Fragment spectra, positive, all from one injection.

MsmsSpectrum(Spectrum="F1", PrecursorMz=360.1641, ChargeState="1+", mz=[325.1653, 325.1288, 311.1132, 307.1546, 297.1340, 293.1385, 293.1024, 279.1236, 275.1285, 265.1078, 251.1289, 251.0917, 247.1334, 247.0968, 237.1117, 233.1176, 233.0811, 223.0968, 219.1018, 205.0867, 177.0909, 111.0445], intensity=[322, 647, 677, 297, 317, 392, 527, 313, 284, 566, 267, 391, 341, 370, 270, 293, 409, 308, 368, 369, 311, 999], assignment=["", "C16H21O7+ (loss of H2O + NH3)", "C15H19O7+ (loss of CH7NO)", "", "C15H21O6+ (loss of CH5NO2)", "", "C15H17O6+ (loss of CH9NO2)", "C15H19O5+ (loss of CH7NO3)", "", "C14H17O5+ (loss of C2H9NO3)", "C14H19O4+", "C13H15O5+", "C15H19O3+", "C14H15O4+", "", "C14H17O3+", "C13H13O4+", "C12H15O4+", "C13H15O3+", "", "C11H13O2+", "C6H7O2+"])
Call: Ion C16H26NO8+, likely [M+NH4]+ of C16H22O8; structure open. Elutes at 3.9 min.

MsmsSpectrum(Spectrum="F2", PrecursorMz=327.1438, ChargeState="1+", mz=[309.1336, 295.1182, 277.1076, 249.1486, 249.1121, 235.0962, 235.0604, 231.1378, 231.1024, 221.1166, 217.0864, 207.1014, 207.0654, 203.1067, 189.0911, 175.1116, 175.0756, 161.0963, 151.0754, 123.0808, 119.0860, 109.0653], intensity=[473, 674, 712, 909, 999, 710, 727, 546, 576, 585, 622, 553, 616, 620, 844, 495, 673, 595, 483, 617, 556, 501], assignment=["C16H21O6+ (loss of H2O)", "C15H19O6+ (loss of CH4O)", "C15H17O5+ (loss of CH6O2)", "C15H21O3+ (loss of CH2O4)", "C14H17O4+ (loss of C2H6O3)", "", "", "", "C14H15O3+ (loss of C2H8O4)", "", "C13H13O3+", "", "C11H11O4+", "C13H15O2+", "C12H13O2+", "C12H15O+", "C11H11O2+", "C11H13O+", "C9H11O2+", "C8H11O+", "C9H11+", "C7H9O+"])
Call: Ion C16H23O7+, likely [M+H]+ of C16H22O7; structure open. Elutes at 3.9 min.

MsmsSpectrum(Spectrum="F3", PrecursorMz=337.1625, ChargeState="1+", mz=[337.1645, 319.1547, 319.1188, 305.1031, 301.1437, 291.1598, 287.1283, 277.1077, 273.1490, 259.1330, 259.0974, 245.1173, 245.0806, 241.1221, 231.1375, 231.1018, 217.0861, 213.1277, 189.0908, 175.0756, 171.1165, 163.1117], intensity=[999, 517, 245, 323, 428, 300, 271, 334, 289, 423, 292, 296, 353, 258, 273, 394, 339, 267, 281, 288, 255, 282], assignment=["C18H25O6+ precursor", "C18H23O5+ (loss of H2O)", "", "", "C18H21O4+ (loss of 2 H2O)", "C17H23O4+ (loss of CH2O2)", "C17H19O4+ (loss of CH6O2)", "C15H17O5+ (loss of C3H8O)", "C17H21O3+ (loss of CH2O2 + H2O)", "C16H19O3+ (loss of C2H6O3)", "C15H15O4+ (loss of C3H10O2)", "C15H17O3+ (loss of C3H8O3)", "", "", "", "C14H15O3+", "C13H13O3+", "C15H17O+", "", "C11H11O2+", "", "C11H15O+"])
Call: Ion C18H25O6+, likely [M+H]+ of C18H24O6; structure open. Elutes at 3.9 min.

MsmsSpectrum(Spectrum="F4", PrecursorMz=489.1361, ChargeState="1+", mz=[489.1385, 471.1284, 429.1191, 423.1075, 411.1072, 393.0971, 381.0971, 369.0971, 365.1028, 351.0871, 341.1020, 339.0872, 337.1049, 327.0864, 325.0709, 323.0910, 311.0917, 309.0760, 298.0857, 297.0759, 285.0767, 135.0441], intensity=[999, 205, 245, 92, 307, 148, 237, 413, 65, 105, 66, 80, 49, 570, 89, 33, 59, 189, 41, 676, 81, 68], assignment=["C24H25O11+ precursor", "C24H23O10+ (loss of H2O)", "C22H21O9+ (loss of C2H4O2)", "C23H19O8+ (loss of CH6O3)", "C22H19O8+ (loss of C2H6O3)", "C22H17O7+ (loss of C2H8O4)", "C21H17O7+", "C20H17O7+", "C21H17O6+", "C20H15O6+", "C19H17O6+", "C19H15O6+", "", "C18H15O6+", "C18H13O6+", "", "C18H15O5+", "C18H13O5+", "", "C17H13O5+", "C16H13O5+", "C8H7O2+"])
Call: Ion C24H25O11+, likely [M+H]+ of C24H24O11; structure open. Likely class: Flavonoids. Elutes at 3.9 min.
Possible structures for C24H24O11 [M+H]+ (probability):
COc1ccc(-c2cc(=O)c3c(O)cc(O)c(C4OC(CO)C(O)C(O)C4OC(C)=O)c3o2)cc1 (in silico), p=15%
other, p=85%

MsmsSpectrum(Spectrum="F5", PrecursorMz=279.1593, ChargeState="1+", mz=[279.1596, 261.1492, 261.1130, 247.1329, 247.0964, 247.0602, 233.1171, 229.1225, 229.0497, 219.1375, 219.1014, 219.0658, 205.0861, 201.1276, 201.0912, 191.1069, 187.1120, 177.0909, 173.0963, 159.1170, 159.0805, 145.1015], intensity=[999, 462, 92, 90, 78, 94, 105, 422, 79, 101, 165, 132, 82, 92, 115, 84, 87, 76, 140, 78, 94, 80], assignment=["C16H23O4+ precursor", "C16H21O3+ (loss of H2O)", "", "C15H19O3+ (loss of CH4O)", "", "", "C14H17O3+ (loss of C2H6O)", "C15H17O2+ (loss of CH6O2)", "", "", "C13H15O3+ (loss of C3H8O)", "", "C12H13O3+ (loss of C4H10O)", "C14H17O+ (loss of C2H6O3)", "C13H13O2+ (loss of C3H10O2)", "C12H15O2+ (loss of C4H8O2)", "C13H15O+ (loss of C3H8O3)", "C11H13O2+", "C12H13O+", "C12H15+", "C11H11O+", "C11H13+"])
Call: Composition C16H23O4+; not identified further. Elutes at 4.0 min.

MsmsSpectrum(Spectrum="F6", PrecursorMz=337.1659, ChargeState="1+", mz=[337.1649, 319.1544, 305.1038, 301.1437, 291.1601, 277.1447, 277.1084, 273.1490, 259.1336, 259.0960, 245.1175, 245.0805, 245.0448, 241.1224, 231.1376, 231.1019, 217.1218, 217.0860, 191.0705, 189.0912, 161.0963, 133.1014], intensity=[999, 816, 386, 455, 394, 381, 511, 493, 624, 520, 438, 546, 488, 391, 373, 545, 397, 582, 386, 430, 383, 615], assignment=["C18H25O6+ precursor", "C18H23O5+ (loss of H2O)", "", "C18H21O4+ (loss of 2 H2O)", "C17H23O4+ (loss of CH2O2)", "C16H21O4+ (loss of C2H4O2)", "C15H17O5+ (loss of C3H8O)", "C17H21O3+ (loss of CH2O2 + H2O)", "C16H19O3+ (loss of C2H6O3)", "", "C15H17O3+ (loss of C3H8O3)", "", "", "C16H17O2+ (loss of C2H8O4)", "", "C14H15O3+", "", "C13H13O3+", "C11H11O3+", "C12H13O2+", "C11H13O+", "C10H13+"])
Call: Ion C18H25O6+, likely [M+H]+ of C18H24O6; structure open. Elutes at 4.0 min.

MsmsSpectrum(Spectrum="F7", PrecursorMz=311.1493, ChargeState="1+", mz=[311.1496, 293.1386, 279.1234, 279.0858, 261.1125, 251.1278, 251.0909, 247.1336, 233.1174, 219.1012, 219.0660, 215.1069, 205.1225, 205.0861, 201.0912, 191.1068, 191.0706, 187.1122, 173.0962, 163.0757, 145.1013, 119.0858], intensity=[515, 708, 585, 513, 585, 512, 528, 435, 999, 682, 639, 634, 555, 473, 444, 713, 692, 680, 702, 492, 666, 483], assignment=["C16H23O6+ precursor", "C16H21O5+ (loss of H2O)", "C15H19O5+ (loss of CH4O)", "", "C15H17O4+ (loss of CH6O2)", "C14H19O4+ (loss of C2H4O2)", "", "C15H19O3+ (loss of CH2O2 + H2O)", "C14H17O3+ (loss of C2H6O3)", "", "", "C14H15O2+ (loss of C2H8O4)", "C13H17O2+", "C12H13O3+", "C13H13O2+", "C12H15O2+", "C11H11O3+", "C13H15O+", "C12H13O+", "C10H11O2+", "C11H13+", "C9H11+"])
Call: Composition C16H23O6+; not identified further. Elutes at 4.0 min.

MsmsSpectrum(Spectrum="F8", PrecursorMz=265.1431, ChargeState="1+", mz=[265.1439, 247.1330, 233.1171, 229.1225, 219.1379, 219.1023, 205.1223, 205.0862, 201.1275, 191.1068, 191.0704, 187.1121, 187.0757, 177.0911, 173.1326, 173.0962, 163.0753, 159.1170, 159.0806, 145.1014, 131.0858, 105.0704], intensity=[999, 979, 461, 456, 656, 363, 668, 658, 476, 476, 405, 505, 371, 649, 358, 411, 359, 527, 376, 368, 388, 412], assignment=["C15H21O4+ precursor", "C15H19O3+ (loss of H2O)", "", "C15H17O2+ (loss of 2 H2O)", "C14H19O2+ (loss of CH2O2)", "C13H15O3+ (loss of C2H6O)", "C13H17O2+ (loss of C2H4O2)", "C12H13O3+ (loss of C3H8O)", "C14H17O+ (loss of CH2O2 + H2O)", "C12H15O2+ (loss of C3H6O2)", "C11H11O3+ (loss of C4H10O)", "C13H15O+ (loss of C2H6O3)", "C12H11O2+ (loss of C3H10O2)", "C11H13O2+ (loss of C4H8O2)", "", "C12H13O+ (loss of C3H8O3)", "C10H11O2+", "C12H15+", "C11H11O+", "C11H13+", "C10H11+", "C8H9+"])
Call: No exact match. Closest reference: parthenolide, C=C1C(=O)OC2C1CCC(C)=CCCC1(C)OC21 ([M+H]+ 249.1485), shifted by +15.9949 (+O). Formula C15H20O4, [M+H]+. The scaffold is a hypothesis. Elutes at 4.0 min.

MsmsSpectrum(Spectrum="F9", PrecursorMz=249.1488, ChargeState="1+", mz=[249.1489, 231.1382, 231.1028, 213.1275, 203.1436, 203.1069, 191.1066, 189.1276, 189.0910, 189.0549, 185.1327, 175.1119, 175.0756, 175.0393, 161.1323, 161.0965, 157.1011, 147.0807, 145.1014, 143.0856, 133.1015, 119.0859], intensity=[999, 634, 310, 195, 424, 330, 199, 482, 515, 272, 180, 172, 235, 208, 176, 318, 183, 276, 259, 173, 223, 229], assignment=["C15H21O3+ precursor", "C15H19O2+ (loss of H2O)", "", "C15H17O+ (loss of 2 H2O)", "C14H19O+ (loss of CH2O2)", "C13H15O2+ (loss of C2H6O)", "C12H15O2+ (loss of C3H6O)", "C13H17O+ (loss of C2H4O2)", "C12H13O2+ (loss of C3H8O)", "", "C14H17+ (loss of CH2O2 + H2O)", "C12H15O+ (loss of C3H6O2)", "C11H11O2+ (loss of C4H10O)", "", "C12H17+ (loss of C3H4O3)", "C11H13O+ (loss of C4H8O2)", "C12H13+ (loss of C3H8O3)", "C10H11O+", "C11H13+", "C11H11+", "C10H13+", "C9H11+"])
Call: Composition C15H21O3+; not identified further. Likely class: Prenol lipids. Elutes at 4.0 min.

MsmsSpectrum(Spectrum="F10", PrecursorMz=295.1540, ChargeState="1+", mz=[295.1537, 277.1437, 277.1079, 263.1283, 263.0917, 245.1171, 235.1324, 235.0965, 235.0606, 231.1383, 217.1223, 217.0871, 203.1071, 203.0706, 189.1277, 189.0914, 175.1118, 175.0755, 161.0963, 147.0807, 121.1015, 93.0704], intensity=[872, 676, 451, 529, 579, 463, 494, 804, 518, 463, 999, 665, 527, 621, 495, 796, 566, 678, 535, 437, 507, 469], assignment=["C16H23O5+ precursor", "C16H21O4+ (loss of H2O)", "", "C15H19O4+ (loss of CH4O)", "", "", "", "C13H15O4+ (loss of C3H8O)", "", "C15H19O2+ (loss of CH2O2 + H2O)", "C14H17O2+ (loss of C2H6O3)", "C13H13O3+ (loss of C3H10O2)", "C13H15O2+ (loss of C3H8O3)", "", "C13H17O+", "C12H13O2+", "C12H15O+", "C11H11O2+", "C11H13O+", "C10H11O+", "C9H13+", "C7H9+"])
Call: Ion C16H23O5+, likely [M+H]+ of C16H22O5; structure open. Elutes at 4.0 min.

MsmsSpectrum(Spectrum="F11", PrecursorMz=372.1635, ChargeState="1+", mz=[355.1390, 337.1653, 337.1282, 323.1494, 323.1129, 319.1545, 309.1336, 305.1387, 305.1026, 295.1186, 291.1595, 291.1229, 277.1434, 277.1077, 263.0920, 259.1335, 259.0967, 249.1125, 245.0818, 231.1019, 217.0861, 189.0910], intensity=[662, 876, 999, 445, 856, 722, 576, 757, 686, 545, 453, 434, 519, 988, 492, 584, 469, 538, 454, 521, 619, 436], assignment=["C17H23O8+ (loss of NH3)", "", "C17H21O7+ (loss of H2O + NH3)", "", "C16H19O7+ (loss of CH7NO)", "", "C16H21O6+ (loss of CH5NO2)", "", "C16H17O6+ (loss of CH9NO2)", "C15H19O6+ (loss of C2H7NO2)", "", "C16H19O5+ (loss of CH7NO3)", "C16H21O4+ (loss of CH5NO4)", "C15H17O5+ (loss of C2H9NO3)", "C14H15O5+", "C16H19O3+", "C15H15O4+", "C14H17O4+", "C14H13O4+", "C14H15O3+", "", "C12H13O2+"])
Call: Ion C17H26NO8+, likely [M+NH4]+ of C17H22O8; structure open. Elutes at 4.0 min.

MsmsSpectrum(Spectrum="F12", PrecursorMz=309.1701, ChargeState="1+", mz=[309.1698, 291.1598, 291.1239, 277.1079, 263.1647, 263.1287, 249.1491, 249.1128, 249.0760, 231.1380, 231.1019, 217.1223, 217.0855, 217.0500, 203.1069, 189.1280, 189.0912, 175.0755, 161.0961, 137.0598, 123.0807, 109.0654], intensity=[438, 473, 334, 411, 999, 261, 374, 509, 313, 613, 594, 340, 322, 260, 469, 249, 481, 305, 371, 304, 340, 265], assignment=["C17H25O5+ precursor", "C17H23O4+ (loss of H2O)", "", "", "C16H23O3+ (loss of CH2O2)", "C15H19O4+ (loss of C2H6O)", "C15H21O3+ (loss of C2H4O2)", "C14H17O4+ (loss of C3H8O)", "", "C15H19O2+ (loss of C2H6O3)", "C14H15O3+ (loss of C3H10O2)", "C14H17O2+ (loss of C3H8O3)", "", "", "C13H15O2+", "C13H17O+", "C12H13O2+", "C11H11O2+", "C11H13O+", "C8H9O2+", "C8H11O+", "C7H9O+"])
Call: Ion formula probably C17H25O5+. Elutes at 4.0 min.

MsmsSpectrum(Spectrum="F13", PrecursorMz=237.1119, ChargeState="1+", mz=[237.1125, 219.1379, 219.1023, 205.0862, 195.1020, 195.0655, 191.1068, 177.1268, 177.0912, 177.0551, 163.1118, 163.0755, 159.1170, 149.0963, 149.0599, 145.1015, 135.0806, 135.0443, 131.0858, 121.1016, 121.0652, 107.0859], intensity=[368, 105, 117, 97, 112, 162, 192, 84, 766, 186, 97, 113, 138, 184, 95, 86, 125, 999, 97, 101, 107, 93], assignment=["C13H17O4+ precursor", "", "C13H15O3+ (loss of H2O)", "C12H13O3+ (loss of CH4O)", "C11H15O3+ (loss of C2H2O)", "C10H11O4+ (loss of C3H6)", "C12H15O2+ (loss of CH2O2)", "", "C11H13O2+ (loss of C2H4O2)", "C10H9O3+ (loss of C3H8O)", "C11H15O+ (loss of C2H2O3)", "C10H11O2+ (loss of C3H6O2)", "C12H15+ (loss of CH2O4)", "C10H13O+ (loss of C3H4O3)", "C9H9O2+ (loss of C4H8O2)", "C11H13+ (loss of C2H4O4)", "C9H11O+", "C8H7O2+", "C10H11+", "C9H13+", "C8H9O+", "C8H11+"])
Call: Composition C13H17O4+; not identified further. Elutes at 4.0 min.

MsmsSpectrum(Spectrum="F14", PrecursorMz=164.1071, ChargeState="1+", mz=[164.1072, 119.0495, 109.0654, 93.0705, 91.0548], intensity=[999, 679, 30, 102, 35], assignment=["C10H14NO+ precursor", "C8H7O+ (loss of C2H7N)", "C7H9O+ (loss of C3H5N)", "C7H9+ (loss of C3H5NO)", "C7H7+ (loss of C3H7NO)"])
Call: Composition C10H14NO+; not identified further. Likely class: Benzene and substituted derivatives. Elutes at 4.0 min.

MsmsSpectrum(Spectrum="F15", PrecursorMz=169.1223, ChargeState="1+", mz=[151.1119, 133.1014, 123.1172, 111.0809, 109.1016, 109.0653, 107.0860, 105.0704, 95.0497, 93.0705, 91.0549, 81.0706], intensity=[94, 422, 80, 203, 52, 34, 106, 156, 41, 999, 123, 87], assignment=["C10H15O+ (loss of H2O)", "C10H13+ (loss of 2 H2O)", "C9H15+ (loss of CH2O2)", "C7H11O+ (loss of C3H6O)", "C8H13+ (loss of C2H4O2)", "", "C8H11+ (loss of C2H6O2)", "C8H9+ (loss of C2H8O2)", "C6H7O+ (loss of C4H10O)", "C7H9+ (loss of C3H8O2)", "C7H7+ (loss of C3H10O2)", "C6H9+ (loss of C4H8O2)"])
Call: Ion C10H17O2+, likely [M+H]+ of C10H16O2; structure open. Elutes at 4.0 min.

MsmsSpectrum(Spectrum="F16", PrecursorMz=558.3455, ChargeState="1+", mz=[541.3229, 523.3115, 347.2080, 303.1809, 259.1552, 215.1281, 195.1228, 187.1339, 177.1127, 167.0714, 143.1069, 143.0705, 133.0862, 125.0959, 121.0648, 107.0863, 99.0811, 99.0447, 89.0604, 87.0448, 81.0707, 79.0552], intensity=[95, 29, 37, 57, 43, 274, 27, 45, 66, 26, 85, 40, 323, 27, 24, 26, 212, 999, 515, 92, 90, 23], assignment=["C25H49O12+ (loss of NH3)", "", "", "C15H27O6+", "C13H23O5+", "C11H19O4+", "", "C10H19O3+", "C8H17O4+", "", "C8H15O2+", "", "C6H13O3+", "", "", "", "C6H11O+", "C5H7O2+", "C4H9O2+", "C4H7O2+", "C6H9+", ""])
Call: Composition C25H52NO12+; not identified further. Elutes at 4.0 min.

MsmsSpectrum(Spectrum="F17", PrecursorMz=388.1985, ChargeState="1+", mz=[353.1597, 335.1493, 321.1338, 321.0969, 307.1178, 303.1229, 293.1022, 289.1074, 271.0966, 261.1125, 247.0965, 233.0810, 229.0863, 223.0963, 191.0705, 167.0705, 163.0755, 153.0548, 135.0443, 115.0393, 111.0444, 107.0496], intensity=[162, 314, 508, 160, 130, 817, 148, 395, 349, 162, 205, 150, 411, 207, 676, 999, 120, 434, 152, 363, 127, 575], assignment=["C18H25O7+ (loss of H2O + NH3)", "C18H23O6+ (loss of 2 H2O + NH3)", "C17H21O6+ (loss of CH9NO2)", "", "C16H19O6+ (loss of C2H11NO2)", "C17H19O5+ (loss of CH11NO3)", "C15H17O6+ (loss of C3H13NO2)", "C16H17O5+ (loss of C2H13NO3)", "C16H15O4+", "C15H17O4+", "", "", "", "", "C11H11O3+", "C9H11O3+", "C10H11O2+", "C8H9O3+", "C8H7O2+", "C5H7O3+", "C6H7O2+", "C7H7O+"])
Call: Ion C18H30NO8+, likely [M+NH4]+ of C18H26O8; structure open. Elutes at 4.0 min.

MsmsSpectrum(Spectrum="F18", PrecursorMz=370.1875, ChargeState="1+", mz=[353.1603, 353.1224, 335.1861, 335.1494, 335.1116, 321.1340, 321.0971, 317.1757, 317.1386, 307.1543, 303.1233, 293.1388, 293.1032, 289.1437, 275.1285, 261.1115, 257.1173, 247.1333, 233.1173, 229.1226, 215.1075, 187.1121], intensity=[585, 242, 408, 999, 243, 483, 304, 408, 418, 428, 463, 332, 228, 385, 471, 279, 385, 365, 291, 330, 353, 270], assignment=["C18H25O7+ (loss of NH3)", "", "", "C18H23O6+ (loss of H2O + NH3)", "", "C17H21O6+ (loss of CH7NO)", "", "", "C18H21O5+ (loss of 2 H2O + NH3)", "C17H23O5+ (loss of CH5NO2)", "C17H19O5+ (loss of CH9NO2)", "C16H21O5+ (loss of C2H7NO2)", "C15H17O6+ (loss of C3H11NO)", "C17H21O4+ (loss of CH7NO3)", "C16H19O4+ (loss of C2H9NO3)", "", "C16H17O3+", "C15H19O3+", "C14H17O3+", "C15H17O2+", "", "C13H15O+"])
Call: Ion C18H28NO7+, likely [M+NH4]+ of C18H24O7; structure open. Elutes at 4.0 min.

MsmsSpectrum(Spectrum="F19", PrecursorMz=602.3742, ChargeState="1+", mz=[585.3464, 391.2333, 347.2076, 303.1817, 259.1540, 239.1493, 215.1281, 195.1225, 187.1331, 177.1126, 151.0970, 143.1073, 143.0705, 133.0862, 131.0702, 117.0554, 99.0811, 99.0447, 89.0604, 87.0448, 83.0864, 81.0706], intensity=[56, 24, 56, 44, 34, 23, 152, 24, 32, 123, 21, 52, 36, 373, 25, 35, 201, 999, 611, 95, 26, 80], assignment=["", "", "", "C15H27O6+", "", "", "C11H19O4+", "", "", "C8H17O4+", "", "C8H15O2+", "", "C6H13O3+", "", "", "C6H11O+", "C5H7O2+", "C4H9O2+", "C4H7O2+", "", "C6H9+"])
Call: Ion C27H56NO13+, likely [M+NH4]+ of C27H52O13; structure open. Elutes at 4.1 min.

MsmsSpectrum(Spectrum="F20", PrecursorMz=646.4020, ChargeState="1+", mz=[629.3746, 391.2335, 347.2076, 303.1811, 259.1531, 239.1476, 231.1596, 215.1274, 187.1335, 177.1125, 143.1068, 143.0706, 133.0862, 131.0706, 117.0550, 99.0811, 99.0446, 89.0603, 87.0447, 83.0863, 81.0705], intensity=[39, 29, 22, 27, 24, 28, 30, 103, 25, 88, 75, 39, 437, 24, 34, 208, 999, 541, 122, 30, 73], assignment=["", "", "", "", "", "", "", "", "", "C8H17O4+", "C8H15O2+", "", "C6H13O3+", "", "", "C6H11O+", "C5H7O2+", "C4H9O2+", "C4H7O2+", "", "C6H9+"])
Call: Ion C29H60NO14+, likely [M+NH4]+ of C29H56O14; structure open. Likely class: Carboxylic acids and derivatives. Elutes at 4.1 min.
Possible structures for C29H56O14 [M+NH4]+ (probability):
C#CCOCCOCCOCCOCCOCCOCCOCCOCCOCCOCCOCCOCCOCCO, p=21%
other, p=79%

MsmsSpectrum(Spectrum="F21", PrecursorMz=690.4305, ChargeState="1+", mz=[673.4014, 435.2525, 391.2321, 259.1535, 231.1597, 231.1233, 215.1276, 187.1335, 177.1126, 143.1070, 143.0710, 133.0862, 131.0713, 117.0549, 99.0810, 99.0447, 97.0662, 89.0604, 87.0447, 81.0707], intensity=[28, 21, 24, 27, 24, 26, 86, 41, 102, 42, 27, 431, 37, 22, 164, 999, 21, 556, 107, 55], assignment=["", "", "", "", "", "", "", "C10H19O3+", "C8H17O4+", "C8H15O2+", "", "C6H13O3+", "", "", "C6H11O+", "C5H7O2+", "", "C4H9O2+", "C4H7O2+", "C6H9+"])
Call: Ion C31H64NO15+, likely [M+NH4]+ of C31H60O15; structure open. Likely class: Organooxygen compounds. Elutes at 4.1 min.
Possible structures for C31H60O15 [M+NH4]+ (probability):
C#CCOCCOCCOCCOCCOCCOCCOCCOCCOCCOCCOCCOCCOCCOCCO, p=19%
C=CC(=O)OCCOCCOCCOCCOCCOCCOCCOCCOCCOCCOCCOCCOCCOCC, p=6%
other, p=75%

MsmsSpectrum(Spectrum="F22", PrecursorMz=307.1183, ChargeState="1+", mz=[307.1169, 289.1438, 275.0916, 261.1487, 247.1331, 247.0969, 243.0654, 233.0804, 229.1224, 229.0865, 215.1057, 215.0705, 201.1273, 201.0916, 201.0551, 187.1115, 187.0756, 173.0599, 169.0649, 159.0806, 147.0443, 137.0600], intensity=[56, 36, 108, 37, 34, 46, 999, 28, 42, 39, 28, 778, 30, 26, 29, 36, 109, 53, 56, 39, 49, 98], assignment=["C16H19O6+ precursor", "", "C15H15O5+ (loss of CH4O)", "", "", "C14H15O4+ (loss of C2H4O2)", "C14H11O4+ (loss of C2H8O2)", "", "C15H17O2+ (loss of CH2O4)", "", "", "C13H11O3+ (loss of C3H8O3)", "", "", "", "", "C12H11O2+", "C11H9O2+", "C12H9O+", "", "C9H7O2+", "C8H9O2+"])
Call: Composition C16H19O6+; not identified further. Elutes at 4.1 min.

MsmsSpectrum(Spectrum="F23", PrecursorMz=275.0918, ChargeState="1+", mz=[275.0913, 257.1552, 257.1168, 257.0799, 243.0654, 229.1221, 229.0867, 215.1063, 215.0706, 201.0906, 197.0595, 187.1115, 187.0757, 173.0970, 173.0600, 171.1212, 169.0651, 159.1169, 159.0808, 147.0442, 145.0649, 131.0858], intensity=[114, 30, 45, 34, 813, 51, 58, 75, 999, 34, 26, 53, 138, 26, 72, 44, 92, 28, 56, 82, 33, 40], assignment=["C15H15O5+ precursor", "", "", "", "C14H11O4+ (loss of CH4O)", "", "C14H13O3+ (loss of CH2O2)", "", "C13H11O3+ (loss of C2H4O2)", "", "", "", "C12H11O2+ (loss of C3H4O3)", "", "C11H9O2+", "", "C12H9O+", "", "C11H11O+", "C9H7O2+", "", ""])
Call: Composition C15H15O5+; not identified further. Elutes at 4.1 min.

MsmsSpectrum(Spectrum="F24", PrecursorMz=319.1547, ChargeState="1+", mz=[319.1546, 301.1442, 301.1089, 287.1239, 287.0925, 287.0557, 273.1492, 259.1335, 259.0957, 259.0594, 245.0810, 241.1224, 241.0853, 227.1430, 227.1079, 217.1210, 217.0849, 213.1275, 213.0920, 199.1125, 185.0958, 173.0962], intensity=[999, 382, 214, 171, 235, 171, 327, 283, 336, 236, 166, 286, 211, 166, 207, 168, 195, 262, 169, 293, 181, 177], assignment=["C18H23O5+ precursor", "C18H21O4+ (loss of H2O)", "", "", "", "", "C17H21O3+ (loss of CH2O2)", "C16H19O3+ (loss of C2H4O2)", "", "", "C14H13O4+ (loss of C4H10O)", "C16H17O2+ (loss of C2H6O3)", "", "C16H19O+ (loss of C2H4O4)", "C15H15O2+ (loss of C3H8O3)", "", "", "C15H17O+", "C14H13O2+", "C14H15O+", "", "C12H13O+"])
Call: Composition C18H23O5+; not identified further. Elutes at 4.1 min.

MsmsSpectrum(Spectrum="F25", PrecursorMz=305.1028, ChargeState="1+", mz=[305.1016, 287.1643, 287.1287, 273.0759, 259.1336, 245.1163, 245.0810, 231.1378, 231.0653, 230.0576, 227.1062, 227.0710, 217.0856, 213.0549, 203.0702, 199.1117, 199.0758, 185.0959, 185.0601, 177.0549, 157.1012, 149.0598], intensity=[174, 95, 98, 999, 79, 124, 908, 66, 264, 260, 84, 77, 109, 276, 81, 83, 69, 74, 247, 446, 66, 78], assignment=["C16H17O6+ precursor", "", "", "C15H13O5+ (loss of CH4O)", "", "", "C14H13O4+ (loss of C2H4O2)", "", "C13H11O4+ (loss of C3H6O2)", "C13H10O4+•", "", "C14H11O3+ (loss of C2H6O3)", "", "C13H9O3+ (loss of C3H8O3)", "C12H11O3+", "C14H15O+", "C13H11O2+", "", "C12H9O2+", "C10H9O3+", "C12H13+", "C9H9O2+"])
Call: Composition C16H17O6+; not identified further. Elutes at 4.1 min.

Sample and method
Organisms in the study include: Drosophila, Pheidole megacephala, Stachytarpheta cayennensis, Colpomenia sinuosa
Mass spectrometer: Q Exactive
Method: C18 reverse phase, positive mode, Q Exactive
Material: seawater dissolved organic matter
Latitude and longitude as deposited: 21.62 N, 158.02 W
Extract: methanol (100%)
Data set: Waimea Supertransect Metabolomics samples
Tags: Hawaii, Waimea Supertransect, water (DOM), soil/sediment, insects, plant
